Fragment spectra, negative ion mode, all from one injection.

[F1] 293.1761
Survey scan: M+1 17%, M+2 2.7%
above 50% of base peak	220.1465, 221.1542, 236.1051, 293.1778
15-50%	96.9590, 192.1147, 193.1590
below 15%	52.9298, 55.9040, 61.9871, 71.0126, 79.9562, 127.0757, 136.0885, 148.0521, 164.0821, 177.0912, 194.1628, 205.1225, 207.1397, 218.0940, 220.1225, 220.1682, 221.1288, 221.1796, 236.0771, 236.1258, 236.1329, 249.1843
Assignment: No confident match or formula. Retention time: 750 s. Energy setting: 40.

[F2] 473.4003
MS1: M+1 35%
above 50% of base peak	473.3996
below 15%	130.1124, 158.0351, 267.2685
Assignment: Ion formula C31H53O3-; adduct and structure open. Retention time: 746 s. Energy setting: 40.
Candidates for C31H54O3 [M-H]-, with the chance of each: octadecyl 2-[(4-hydroxyphenyl)methyl]-3,3-dimethylbutanoate, CCCCCCCCCCCCCCCCCCOC(=O)C(Cc1ccc(O)cc1)C(C)(C)C (24%); octadecyl 3-(2-butyl-4-hydroxyphenyl)propanoate, CCCCCCCCCCCCCCCCCCOC(=O)CCc1ccc(O)cc1CCCC (5%); octadecyl 3-(3-butyl-4-hydroxyphenyl)propanoate, CCCCCCCCCCCCCCCCCCOC(=O)CCc1ccc(O)c(CCCC)c1 (4%); octadecyl 3-(2-tert-butyl-4-hydroxyphenyl)propanoate, CCCCCCCCCCCCCCCCCCOC(=O)CCc1ccc(O)cc1C(C)(C)C (3%); none of these (64%)
Peak formulas, by exact mass: 473.3996 precursor; 267.2685 C18H35O-

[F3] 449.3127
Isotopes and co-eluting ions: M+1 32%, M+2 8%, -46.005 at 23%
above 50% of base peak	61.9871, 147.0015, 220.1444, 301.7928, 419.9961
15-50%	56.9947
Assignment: Unassigned. Retention time: 739 s. Energy setting: 40.

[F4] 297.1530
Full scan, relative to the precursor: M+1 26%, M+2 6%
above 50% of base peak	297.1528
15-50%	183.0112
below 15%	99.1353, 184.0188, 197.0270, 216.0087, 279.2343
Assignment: C16H25O3S-; most likely C16H26O3S as [M-H]-. No structure assigned. Retention time: 730 s. Energy setting: 40.
Candidates for C16H26O3S [M-H]-, with the chance of each: 4-decan-3-ylbenzenesulfonic acid, CCCCCCCC(CC)c1ccc(S(=O)(=O)O)cc1 (19%); 4-decan-2-ylbenzenesulfonic acid, CCCCCCCCC(C)c1ccc(S(=O)(=O)O)cc1 (7%); 4-decylbenzenesulfonic acid, CCCCCCCCCCc1ccc(S(=O)(=O)O)cc1 (5%); 4-decan-5-ylbenzenesulfonic acid, CCCCCC(CCCC)c1ccc(S(=O)(=O)O)cc1 (4%); C10-LAS, CCCCCCC(CCC)c1ccc(S(=O)(=O)O)cc1 (4%); none of these (61%)
Peak formulas, by exact mass: 297.1528 precursor; 197.0270 C9H9O3S-; 183.0112 C8H7O3S-

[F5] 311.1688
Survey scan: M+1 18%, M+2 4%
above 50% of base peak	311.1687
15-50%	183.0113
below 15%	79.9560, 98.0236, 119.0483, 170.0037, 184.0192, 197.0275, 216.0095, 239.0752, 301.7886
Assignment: C17H27O3S-; most likely C17H28O3S as [M-H]-. No structure assigned. Likely class: Benzene and substituted derivatives. Retention time: 750 s. Energy setting: 40.
Candidates for C17H28O3S [M-H]-, with the chance of each: 4-undecan-3-ylbenzenesulfonic acid, CCCCCCCCC(CC)c1ccc(S(=O)(=O)O)cc1 (13%); 4-undecan-6-ylbenzenesulfonic acid, CCCCCC(CCCCC)c1ccc(S(=O)(=O)O)cc1 (11%); C11-LAS, CCCCCCC(CCCC)c1ccc(S(=O)(=O)O)cc1 (7%); 4-undecan-2-ylbenzenesulfonic acid, CCCCCCCCCC(C)c1ccc(S(=O)(=O)O)cc1 (7%); none of these (62%)
Peak formulas, by exact mass: 311.1687 precursor; 197.0275 C9H9O3S-; 183.0113 C8H7O3S-

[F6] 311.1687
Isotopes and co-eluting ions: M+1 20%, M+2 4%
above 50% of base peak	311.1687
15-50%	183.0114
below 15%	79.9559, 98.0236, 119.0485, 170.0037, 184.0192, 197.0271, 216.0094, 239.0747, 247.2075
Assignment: C17H27O3S-; most likely C17H28O3S as [M-H]-. No structure assigned. Likely class: Benzene and substituted derivatives. Retention time: 741 s. Energy setting: 40.
Candidates for C17H28O3S [M-H]-, with the chance of each: 4-undecan-3-ylbenzenesulfonic acid, CCCCCCCCC(CC)c1ccc(S(=O)(=O)O)cc1 (13%); 4-undecan-6-ylbenzenesulfonic acid, CCCCCC(CCCCC)c1ccc(S(=O)(=O)O)cc1 (11%); C11-LAS, CCCCCCC(CCCC)c1ccc(S(=O)(=O)O)cc1 (7%); 4-undecan-2-ylbenzenesulfonic acid, CCCCCCCCCC(C)c1ccc(S(=O)(=O)O)cc1 (7%); none of these (62%)
Peak formulas, by exact mass: 311.1687 precursor; 197.0271 C9H9O3S-; 183.0114 C8H7O3S-

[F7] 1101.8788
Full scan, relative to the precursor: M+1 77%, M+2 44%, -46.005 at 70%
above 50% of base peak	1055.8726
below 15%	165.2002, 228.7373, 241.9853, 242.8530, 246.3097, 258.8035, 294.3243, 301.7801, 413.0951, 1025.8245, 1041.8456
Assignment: No annotation. Retention time: 735 s. Energy setting: 40.

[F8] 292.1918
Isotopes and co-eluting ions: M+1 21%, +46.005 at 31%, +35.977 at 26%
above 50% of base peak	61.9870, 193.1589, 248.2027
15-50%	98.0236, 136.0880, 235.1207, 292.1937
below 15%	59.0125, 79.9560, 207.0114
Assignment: Not annotated. Retention time: 750 s. Energy setting: 40.

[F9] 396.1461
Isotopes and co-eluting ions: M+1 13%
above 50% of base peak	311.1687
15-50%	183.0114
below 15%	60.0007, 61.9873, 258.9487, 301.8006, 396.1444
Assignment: No annotation. Retention time: 739 s. Energy setting: 40.

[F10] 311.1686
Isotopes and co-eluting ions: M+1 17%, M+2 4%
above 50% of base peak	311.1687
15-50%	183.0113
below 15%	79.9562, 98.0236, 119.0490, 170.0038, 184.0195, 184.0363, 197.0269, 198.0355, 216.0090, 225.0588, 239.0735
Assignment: C17H27O3S-; most likely C17H28O3S as [M-H]-. No structure assigned. Likely class: Benzene and substituted derivatives. Retention time: 732 s. Energy setting: 40.
Candidates for C17H28O3S [M-H]-, with the chance of each: 4-undecan-3-ylbenzenesulfonic acid, CCCCCCCCC(CC)c1ccc(S(=O)(=O)O)cc1 (13%); 4-undecan-6-ylbenzenesulfonic acid, CCCCCC(CCCCC)c1ccc(S(=O)(=O)O)cc1 (11%); C11-LAS, CCCCCCC(CCCC)c1ccc(S(=O)(=O)O)cc1 (7%); 4-undecan-2-ylbenzenesulfonic acid, CCCCCCCCCC(C)c1ccc(S(=O)(=O)O)cc1 (7%); none of these (62%)
Peak formulas, by exact mass: 311.1687 precursor; 197.0269 C9H9O3S-; 183.0113 C8H7O3S-

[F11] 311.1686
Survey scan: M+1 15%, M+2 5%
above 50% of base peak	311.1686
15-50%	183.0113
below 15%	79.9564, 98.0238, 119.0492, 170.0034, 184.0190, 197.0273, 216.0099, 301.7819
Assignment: C17H27O3S-; most likely C17H28O3S as [M-H]-. No structure assigned. Likely class: Benzene and substituted derivatives. Retention time: 736 s. Energy setting: 40.
Candidates for C17H28O3S [M-H]-, with the chance of each: 4-undecan-3-ylbenzenesulfonic acid, CCCCCCCCC(CC)c1ccc(S(=O)(=O)O)cc1 (13%); 4-undecan-6-ylbenzenesulfonic acid, CCCCCC(CCCCC)c1ccc(S(=O)(=O)O)cc1 (11%); C11-LAS, CCCCCCC(CCCC)c1ccc(S(=O)(=O)O)cc1 (7%); 4-undecan-2-ylbenzenesulfonic acid, CCCCCCCCCC(C)c1ccc(S(=O)(=O)O)cc1 (7%); none of these (62%)
Peak formulas, by exact mass: 311.1686 precursor; 197.0273 C9H9O3S-; 183.0113 C8H7O3S-

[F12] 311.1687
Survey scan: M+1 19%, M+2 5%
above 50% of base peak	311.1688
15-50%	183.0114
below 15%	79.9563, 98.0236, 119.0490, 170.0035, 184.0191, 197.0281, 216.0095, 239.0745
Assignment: Ion formula C17H27O3S-; adduct and structure open. Likely class: Benzene and substituted derivatives. Retention time: 745 s. Energy setting: 40.
Peak formulas, by exact mass: 311.1688 precursor; 197.0281 C9H9O3S-; 184.0191 C8H8O3S-•; 183.0114 C8H7O3S-

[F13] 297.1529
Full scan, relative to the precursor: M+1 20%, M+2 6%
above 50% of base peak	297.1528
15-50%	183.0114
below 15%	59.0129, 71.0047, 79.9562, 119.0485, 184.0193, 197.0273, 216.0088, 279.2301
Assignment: C16H25O3S-; most likely C16H26O3S as [M-H]-. No structure assigned. Likely class: Benzene and substituted derivatives. Retention time: 747 s. Energy setting: 40.
Candidates for C16H26O3S [M-H]-, with the chance of each: 4-decan-3-ylbenzenesulfonic acid, CCCCCCCC(CC)c1ccc(S(=O)(=O)O)cc1 (19%); 4-decan-2-ylbenzenesulfonic acid, CCCCCCCCC(C)c1ccc(S(=O)(=O)O)cc1 (7%); 4-decylbenzenesulfonic acid, CCCCCCCCCCc1ccc(S(=O)(=O)O)cc1 (5%); 4-decan-5-ylbenzenesulfonic acid, CCCCCC(CCCC)c1ccc(S(=O)(=O)O)cc1 (4%); C10-LAS, CCCCCCC(CCC)c1ccc(S(=O)(=O)O)cc1 (4%); none of these (61%)
Peak formulas, by exact mass: 297.1528 precursor; 197.0273 C9H9O3S-; 183.0114 C8H7O3S-

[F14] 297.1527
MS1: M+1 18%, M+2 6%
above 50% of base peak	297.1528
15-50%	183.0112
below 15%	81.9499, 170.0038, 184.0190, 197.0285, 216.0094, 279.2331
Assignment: C16H25O3S-; most likely C16H26O3S as [M-H]-. No structure assigned. Likely class: Benzene and substituted derivatives. Retention time: 738 s. Energy setting: 40.
Candidates for C16H26O3S [M-H]-, with the chance of each: 4-decan-3-ylbenzenesulfonic acid, CCCCCCCC(CC)c1ccc(S(=O)(=O)O)cc1 (19%); 4-decan-2-ylbenzenesulfonic acid, CCCCCCCCC(C)c1ccc(S(=O)(=O)O)cc1 (7%); 4-decylbenzenesulfonic acid, CCCCCCCCCCc1ccc(S(=O)(=O)O)cc1 (5%); 4-decan-5-ylbenzenesulfonic acid, CCCCCC(CCCC)c1ccc(S(=O)(=O)O)cc1 (4%); C10-LAS, CCCCCCC(CCC)c1ccc(S(=O)(=O)O)cc1 (4%); none of these (61%)
Peak formulas, by exact mass: 297.1528 precursor; 184.0190 C8H8O3S-•; 183.0112 C8H7O3S-

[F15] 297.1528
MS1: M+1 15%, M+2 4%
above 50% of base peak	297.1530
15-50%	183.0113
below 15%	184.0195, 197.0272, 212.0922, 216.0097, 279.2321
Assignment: C16H25O3S-; most likely C16H26O3S as [M-H]-. No structure assigned. Likely class: Benzene and substituted derivatives. Retention time: 743 s. Energy setting: 40.
Candidates for C16H26O3S [M-H]-, with the chance of each: 4-decan-3-ylbenzenesulfonic acid, CCCCCCCC(CC)c1ccc(S(=O)(=O)O)cc1 (19%); 4-decan-2-ylbenzenesulfonic acid, CCCCCCCCC(C)c1ccc(S(=O)(=O)O)cc1 (7%); 4-decylbenzenesulfonic acid, CCCCCCCCCCc1ccc(S(=O)(=O)O)cc1 (5%); 4-decan-5-ylbenzenesulfonic acid, CCCCCC(CCCC)c1ccc(S(=O)(=O)O)cc1 (4%); C10-LAS, CCCCCCC(CCC)c1ccc(S(=O)(=O)O)cc1 (4%); none of these (61%)
Peak formulas, by exact mass: 297.1530 precursor; 197.0272 C9H9O3S-; 184.0195 C8H8O3S-•; 183.0113 C8H7O3S-

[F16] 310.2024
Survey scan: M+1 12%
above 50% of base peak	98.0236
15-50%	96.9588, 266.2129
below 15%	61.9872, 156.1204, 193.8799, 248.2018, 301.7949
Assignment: Unassigned. Retention time: 733 s. Energy setting: 40.

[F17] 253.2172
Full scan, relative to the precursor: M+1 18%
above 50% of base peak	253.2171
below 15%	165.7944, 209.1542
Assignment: Ion formula C16H29O2-; adduct and structure open. Retention time: 742 s. Energy setting: 40.
Peak formulas, by exact mass: 253.2171 precursor; 209.1542 C13H21O2- (C3H8 lost)

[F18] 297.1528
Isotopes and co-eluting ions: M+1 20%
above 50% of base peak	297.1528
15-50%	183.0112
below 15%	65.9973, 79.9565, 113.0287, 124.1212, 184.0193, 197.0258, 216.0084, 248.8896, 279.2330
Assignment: C16H25O3S-; most likely C16H26O3S as [M-H]-. No structure assigned. Likely class: Benzene and substituted derivatives. Retention time: 734 s. Energy setting: 40.
Candidates for C16H26O3S [M-H]-, with the chance of each: 4-decan-3-ylbenzenesulfonic acid, CCCCCCCC(CC)c1ccc(S(=O)(=O)O)cc1 (19%); 4-decan-2-ylbenzenesulfonic acid, CCCCCCCCC(C)c1ccc(S(=O)(=O)O)cc1 (7%); 4-decylbenzenesulfonic acid, CCCCCCCCCCc1ccc(S(=O)(=O)O)cc1 (5%); 4-decan-5-ylbenzenesulfonic acid, CCCCCC(CCCC)c1ccc(S(=O)(=O)O)cc1 (4%); C10-LAS, CCCCCCC(CCC)c1ccc(S(=O)(=O)O)cc1 (4%); none of these (61%)
Peak formulas, by exact mass: 297.1528 precursor; 184.0193 C8H8O3S-•; 183.0112 C8H7O3S-

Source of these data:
Organism or sample type: Homo sapiens; Rickettsia parkeri
Mass spectrometer: Thermo Q Exactive HF hybrid Orbitrap
Sample metadata: strain: A549; material: A549 cells; treatment: Rickettsia parkeri infection; time: 4 days
Project: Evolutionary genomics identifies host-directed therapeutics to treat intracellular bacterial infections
